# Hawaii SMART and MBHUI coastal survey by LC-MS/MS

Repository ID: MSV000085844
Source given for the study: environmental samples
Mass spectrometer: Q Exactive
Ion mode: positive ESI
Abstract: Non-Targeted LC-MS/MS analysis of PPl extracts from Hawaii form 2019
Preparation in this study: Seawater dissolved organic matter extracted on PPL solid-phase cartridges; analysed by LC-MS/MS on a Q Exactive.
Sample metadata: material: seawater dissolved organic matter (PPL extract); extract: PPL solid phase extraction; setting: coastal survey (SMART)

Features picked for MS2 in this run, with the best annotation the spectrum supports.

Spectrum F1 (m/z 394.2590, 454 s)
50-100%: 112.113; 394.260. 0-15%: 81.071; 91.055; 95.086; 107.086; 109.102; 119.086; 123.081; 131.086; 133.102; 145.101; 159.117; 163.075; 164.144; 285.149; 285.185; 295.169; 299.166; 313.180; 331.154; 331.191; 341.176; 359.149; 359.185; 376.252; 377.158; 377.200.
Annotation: Ion formula C22H36NO5+; adduct and structure open.
Peaks:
  m/z 112.113 C7H14N+
  m/z 313.180 C20H25O3+ loss of C2H11NO2
  m/z 394.260 C22H36NO5+ precursor

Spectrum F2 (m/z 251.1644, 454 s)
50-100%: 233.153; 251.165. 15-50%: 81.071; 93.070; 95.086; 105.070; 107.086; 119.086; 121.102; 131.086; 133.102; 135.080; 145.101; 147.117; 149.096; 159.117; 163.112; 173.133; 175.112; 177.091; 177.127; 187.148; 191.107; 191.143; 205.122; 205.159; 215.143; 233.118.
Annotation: Likely formula C15H22O3 ([M+H]+, ion C15H23O3+).
Peaks:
  m/z 81.071 C6H9+
  m/z 93.070 C7H9+
  m/z 95.086 C7H11+
  m/z 105.070 C8H9+
  m/z 107.086 C8H11+
  m/z 119.086 C9H11+
  m/z 121.102 C9H13+
  m/z 131.086 C10H11+
  m/z 133.102 C10H13+
  m/z 135.080 C9H11O+
  m/z 145.101 C11H13+
  m/z 147.117 C11H15+
  m/z 149.096 C10H13O+
  m/z 159.117 C12H15+ loss of C3H8O3
  m/z 163.112 C11H15O+ loss of C4H8O2
  m/z 173.133 C13H17+ loss of C2H6O3
  m/z 175.112 C12H15O+ loss of C3H8O2
  m/z 177.091 C11H13O2+ loss of C4H10O
  m/z 177.127 C12H17O+ loss of C3H6O2
  m/z 187.148 C14H19+ loss of CH2O2 + H2O
  m/z 191.107 C12H15O2+ loss of C3H8O
  m/z 191.143 C13H19O+ loss of C2H4O2
  m/z 205.122 C13H17O2+ loss of C2H6O
  m/z 205.159 C14H21O+ loss of CH2O2
  m/z 215.143 C15H19O+ loss of 2 H2O
  m/z 233.153 C15H21O2+ loss of H2O
  m/z 251.165 C15H23O3+ precursor

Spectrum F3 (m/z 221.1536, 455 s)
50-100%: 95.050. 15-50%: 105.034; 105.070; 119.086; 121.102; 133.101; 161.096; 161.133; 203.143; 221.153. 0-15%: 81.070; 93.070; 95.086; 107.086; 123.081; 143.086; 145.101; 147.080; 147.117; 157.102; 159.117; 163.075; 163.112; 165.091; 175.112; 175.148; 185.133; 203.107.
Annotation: Ion formula C14H21O2+; adduct and structure open.
Peaks:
  m/z 81.070 C6H9+
  m/z 93.070 C7H9+
  m/z 95.050 C6H7O+
  m/z 95.086 C7H11+
  m/z 105.034 C7H5O+
  m/z 105.070 C8H9+
  m/z 107.086 C8H11+
  m/z 119.086 C9H11+
  m/z 121.102 C9H13+
  m/z 123.081 C8H11O+ loss of C6H10O
  m/z 133.101 C10H13+ loss of C4H8O2
  m/z 143.086 C11H11+ loss of C3H10O2
  m/z 145.101 C11H13+ loss of C3H8O2
  m/z 147.080 C10H11O+ loss of C4H10O
  m/z 147.117 C11H15+ loss of C3H6O2
  m/z 157.102 C12H13+ loss of C2H8O2
  m/z 159.117 C12H15+ loss of C2H6O2
  m/z 161.096 C11H13O+ loss of C3H8O
  m/z 161.133 C12H17+ loss of C2H4O2
  m/z 163.075 C10H11O2+ loss of C4H10
  m/z 163.112 C11H15O+ loss of C3H6O
  m/z 165.091 C10H13O2+ loss of C4H8
  m/z 175.112 C12H15O+ loss of C2H6O
  m/z 175.148 C13H19+ loss of CH2O2
  m/z 185.133 C14H17+ loss of 2 H2O
  m/z 203.143 C14H19O+ loss of H2O
  m/z 221.153 C14H21O2+ precursor

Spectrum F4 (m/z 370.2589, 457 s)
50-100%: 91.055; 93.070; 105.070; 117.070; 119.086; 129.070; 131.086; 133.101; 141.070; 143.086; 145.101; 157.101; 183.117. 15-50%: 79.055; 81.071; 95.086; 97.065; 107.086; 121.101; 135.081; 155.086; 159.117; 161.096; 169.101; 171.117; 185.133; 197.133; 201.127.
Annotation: Ion formula C20H36NO5+; adduct and structure open.
Peaks:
  m/z 79.055 C6H7+
  m/z 81.071 C6H9+
  m/z 91.055 C7H7+
  m/z 93.070 C7H9+
  m/z 95.086 C7H11+
  m/z 97.065 C6H9O+
  m/z 105.070 C8H9+
  m/z 107.086 C8H11+
  m/z 117.070 C9H9+
  m/z 119.086 C9H11+
  m/z 121.101 C9H13+
  m/z 129.070 C10H9+
  m/z 131.086 C10H11+
  m/z 133.101 C10H13+
  m/z 135.081 C9H11O+
  m/z 141.070 C11H9+
  m/z 143.086 C11H11+
  m/z 145.101 C11H13+
  m/z 155.086 C12H11+
  m/z 157.101 C12H13+
  m/z 159.117 C12H15+
  m/z 161.096 C11H13O+
  m/z 169.101 C13H13+
  m/z 171.117 C13H15+
  m/z 183.117 C14H15+
  m/z 185.133 C14H17+
  m/z 197.133 C15H17+
  m/z 201.127 C14H17O+

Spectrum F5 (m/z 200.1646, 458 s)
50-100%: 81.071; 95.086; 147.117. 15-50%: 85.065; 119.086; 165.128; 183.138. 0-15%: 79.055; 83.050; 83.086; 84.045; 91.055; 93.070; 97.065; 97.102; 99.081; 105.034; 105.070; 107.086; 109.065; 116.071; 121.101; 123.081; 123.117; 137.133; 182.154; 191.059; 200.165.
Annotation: Ion formula C11H22NO2+; adduct and structure open.
Peaks:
  m/z 79.055 C6H7+
  m/z 81.071 C6H9+
  m/z 83.086 C6H11+
  m/z 84.045 C4H6NO+
  m/z 85.065 C5H9O+
  m/z 91.055 C7H7+
  m/z 93.070 C7H9+
  m/z 95.086 C7H11+
  m/z 97.065 C6H9O+
  m/z 99.081 C6H11O+
  m/z 105.070 C8H9+ loss of C3H13NO2
  m/z 107.086 C8H11+ loss of C3H11NO2
  m/z 109.065 C7H9O+ loss of C4H13NO
  m/z 116.071 C5H10NO2+ loss of C6H12
  m/z 119.086 C9H11+ loss of C2H11NO2
  m/z 121.101 C9H13+ loss of C2H9NO2
  m/z 123.117 C9H15+ loss of C2H7NO2
  m/z 137.133 C10H17+ loss of CH5NO2
  m/z 147.117 C11H15+ loss of 2 H2O + NH3
  m/z 165.128 C11H17O+ loss of H2O + NH3
  m/z 183.138 C11H19O2+ loss of NH3
  m/z 200.165 C11H22NO2+ precursor
